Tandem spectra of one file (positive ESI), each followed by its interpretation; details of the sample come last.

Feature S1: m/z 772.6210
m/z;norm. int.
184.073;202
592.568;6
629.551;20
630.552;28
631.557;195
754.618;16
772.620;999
ether phosphatidylcholine; PC O-36:2; C44H86NO7P; [M+H]+. tR 7.2 min.
Assigned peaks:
  772.620 = C44H87NO7P+ (precursor)
  629.551 = C41H73O4+
  184.073 = C5H15NO4P+

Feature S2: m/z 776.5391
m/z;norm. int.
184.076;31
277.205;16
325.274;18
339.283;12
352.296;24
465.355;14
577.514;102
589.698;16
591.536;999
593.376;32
[M+H]+ of PS 35:1, C41H78NO10P (rule-based lipid annotation). tR 6.3 min.
Assigned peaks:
  591.536 = C38H71O4+

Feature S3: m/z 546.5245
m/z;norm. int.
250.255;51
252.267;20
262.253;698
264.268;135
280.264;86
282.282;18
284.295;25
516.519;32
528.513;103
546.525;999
Ion formula C36H68NO2+; adduct and structure open. tR 7.0 min.
Assigned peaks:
  546.525 = C36H68NO2+ (precursor)
  528.513 = C36H66NO+ loss of H2O
  280.264 = C18H34NO+
  264.268 = C18H34N+
  262.253 = C18H32N+
  250.255 = C17H32N+

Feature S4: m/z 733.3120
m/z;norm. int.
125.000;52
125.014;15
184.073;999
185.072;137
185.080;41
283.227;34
The ion is best explained as C24H54N4O19P+. tR 6.6 min.
Assigned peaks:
  184.073 = C5H15NO4P+
  125.000 = C2H6O4P+

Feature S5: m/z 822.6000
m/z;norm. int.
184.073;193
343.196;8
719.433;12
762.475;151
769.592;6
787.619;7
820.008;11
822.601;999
Precursor ion composition C47H85NO8P+; no structure assigned. tR 6.7 min.
Assigned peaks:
  822.601 = C47H85NO8P+ (precursor)
  184.073 = C5H15NO4P+

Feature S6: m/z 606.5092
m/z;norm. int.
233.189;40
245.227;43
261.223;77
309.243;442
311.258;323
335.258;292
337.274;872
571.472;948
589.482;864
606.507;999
Level 3: DG 34:4 | C37H64O5 | [M+NH4]+. tR 6.8 min.
Assigned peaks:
  606.507 = C37H68NO5+ (precursor)
  589.482 = C37H65O5+ loss of NH3
  571.472 = C37H63O4+ loss of H2O + NH3
  337.274 = C21H37O3+
  335.258 = C21H35O3+
  311.258 = C19H35O3+
  309.243 = C19H33O3+
  261.223 = C18H29O+
  245.227 = C18H29+
  233.189 = C16H25O+

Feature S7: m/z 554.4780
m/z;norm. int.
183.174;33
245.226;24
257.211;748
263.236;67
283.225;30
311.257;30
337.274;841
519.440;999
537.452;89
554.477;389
Lipid: DG 12:0_18:2 (C33H60O5, [M+NH4]+). Double-bond positions are not determined. tR 6.4 min.
Assigned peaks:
  554.477 = C33H64NO5+ (precursor)
  537.452 = C33H61O5+ loss of NH3
  519.440 = C33H59O4+ loss of H2O + NH3
  337.274 = C21H37O3+
  263.236 = C18H31O+
  257.211 = C15H29O3+

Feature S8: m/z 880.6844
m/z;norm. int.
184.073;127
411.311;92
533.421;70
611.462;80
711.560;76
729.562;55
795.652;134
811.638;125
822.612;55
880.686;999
Precursor ion composition C51H95NO8P+; no structure assigned. tR 6.7 min.
Assigned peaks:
  880.686 = C51H95NO8P+ (precursor)
  822.612 = C48H87O8P+•
  711.560 = C41H78NO6P+•
  611.462 = C32H68O8P+
  533.421 = C33H57O5+
  411.311 = C24H43O5+
  184.073 = C5H15NO4P+

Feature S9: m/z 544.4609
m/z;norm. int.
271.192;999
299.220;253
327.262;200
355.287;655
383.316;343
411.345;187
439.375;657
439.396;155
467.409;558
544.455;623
C31H62NO6+; most likely C31H58O6 as [M+NH4]+. No structure assigned. tR 6.7 min.
Assigned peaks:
  544.455 = C31H62NO6+ (precursor)
  467.409 = C29H55O4+ loss of C2H7NO2
  411.345 = C25H47O4+
  383.316 = C23H43O4+
  355.287 = C21H39O4+
  271.192 = C15H27O4+

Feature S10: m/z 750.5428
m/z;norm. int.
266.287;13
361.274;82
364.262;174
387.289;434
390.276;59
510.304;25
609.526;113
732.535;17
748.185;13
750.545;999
C43H77NO7P+; most likely C43H76NO7P as [M+H]+. No structure assigned. tR 7.0 min.
Assigned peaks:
  750.545 = C43H77NO7P+ (precursor)
  609.526 = C41H69O3+
  390.276 = C20H41NO4P+
  387.289 = C25H39O3+
  361.274 = C23H37O3+

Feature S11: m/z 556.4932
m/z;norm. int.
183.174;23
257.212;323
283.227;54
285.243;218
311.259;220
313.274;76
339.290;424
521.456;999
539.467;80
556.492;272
Level 3: DG 30:1 | C33H62O5 | [M+NH4]+. tR 6.8 min.
Assigned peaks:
  556.492 = C33H66NO5+ (precursor)
  539.467 = C33H63O5+ loss of NH3
  521.456 = C33H61O4+ loss of H2O + NH3
  339.290 = C21H39O3+
  313.274 = C19H37O3+
  311.259 = C19H35O3+
  285.243 = C17H33O3+
  283.227 = C17H31O3+
  257.212 = C15H29O3+

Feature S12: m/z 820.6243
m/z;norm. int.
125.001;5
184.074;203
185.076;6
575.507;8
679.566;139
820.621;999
Level 3: PC O-40:6 | C48H86NO7P | [M+H]+. Sum composition; the individual chains are not resolved. tR 7.0 min.
Assigned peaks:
  820.621 = C48H87NO7P+ (precursor)
  184.074 = C5H15NO4P+

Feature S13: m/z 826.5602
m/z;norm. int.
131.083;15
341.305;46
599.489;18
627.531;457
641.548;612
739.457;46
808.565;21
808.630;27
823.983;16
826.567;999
Fragments are those of a phosphatidylserine. Mass fits PS 39:4, C45H80NO10P, as [M+H]+. tR 6.3 min.
Assigned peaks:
  826.567 = C45H81NO10P+ (precursor)
  739.457 = C40H68O10P+ loss of C5H13N
  641.548 = C42H73O4+
  341.305 = C21H41O3+

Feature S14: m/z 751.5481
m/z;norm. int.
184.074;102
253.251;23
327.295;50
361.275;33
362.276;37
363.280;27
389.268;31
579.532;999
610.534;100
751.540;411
Ion formula C40H80O10P+; adduct and structure open. Class: Glycerophospholipids. tR 6.4 min.
Assigned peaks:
  751.540 = C40H80O10P+ (precursor)
  579.532 = C37H71O4+
  184.074 = C9H12O4+•

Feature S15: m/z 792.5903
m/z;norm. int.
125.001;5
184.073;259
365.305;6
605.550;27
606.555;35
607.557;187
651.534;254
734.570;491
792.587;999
[M+H]+ of PC O-38:6, C46H82NO7P (rule-based lipid annotation). tR 6.5 min.
Assigned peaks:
  792.587 = C46H83NO7P+ (precursor)
  605.550 = C39H73O4+
  184.073 = C5H15NO4P+

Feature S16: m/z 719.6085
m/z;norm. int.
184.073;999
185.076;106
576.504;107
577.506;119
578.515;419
Level 3: SM 35:0;O2 | C40H83N2O6P | [M+H]+. tR 6.4 min.
Assigned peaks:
  577.506 = C32H70N2O4P+
  184.073 = C5H15NO4P+

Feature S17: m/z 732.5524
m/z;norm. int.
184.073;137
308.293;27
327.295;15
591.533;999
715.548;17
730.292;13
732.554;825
Ion formula C40H79NO8P+; adduct and structure open. Class: Glycerophospholipids. tR 7.1 min.
Assigned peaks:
  732.554 = C40H79NO8P+ (precursor)
  591.533 = C38H71O4+
  184.073 = C5H15NO4P+

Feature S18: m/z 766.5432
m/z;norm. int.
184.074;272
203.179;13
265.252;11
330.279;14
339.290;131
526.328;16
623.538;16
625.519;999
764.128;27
Ion formula C43H77NO8P+; adduct and structure open. tR 6.5 min.
Assigned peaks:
  625.519 = C41H69O4+
  339.290 = C21H39O3+
  184.074 = C5H15NO4P+

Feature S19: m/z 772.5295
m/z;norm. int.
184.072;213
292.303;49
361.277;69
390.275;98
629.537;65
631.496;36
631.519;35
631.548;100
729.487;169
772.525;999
Ion formula C43H76NNaO7P+; adduct and structure open. Another ion of the same compound would help confirm this. tR 6.8 min.
Assigned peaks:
  772.525 = C43H76NNaO7P+ (precursor)
  729.487 = C41H71NaO7P+ loss of C2H5N

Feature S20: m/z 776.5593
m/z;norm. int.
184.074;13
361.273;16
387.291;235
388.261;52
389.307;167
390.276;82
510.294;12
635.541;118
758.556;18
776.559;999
Ion formula C45H79NO7P+; adduct and structure open. tR 6.8 min.
Assigned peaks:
  776.559 = C45H79NO7P+ (precursor)
  635.541 = C43H71O3+
  390.276 = C20H41NO4P+
  389.307 = C25H41O3+
  388.261 = C20H39NO4P+
  387.291 = C25H39O3+
  361.273 = C23H37O3+
  184.074 = C5H15NO4P+

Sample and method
Study organism: Homo sapiens/Rattus norvegicus
Study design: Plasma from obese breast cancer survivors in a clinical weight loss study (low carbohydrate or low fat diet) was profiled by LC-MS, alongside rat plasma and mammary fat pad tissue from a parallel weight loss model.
Method: QTOF positive mode
Title: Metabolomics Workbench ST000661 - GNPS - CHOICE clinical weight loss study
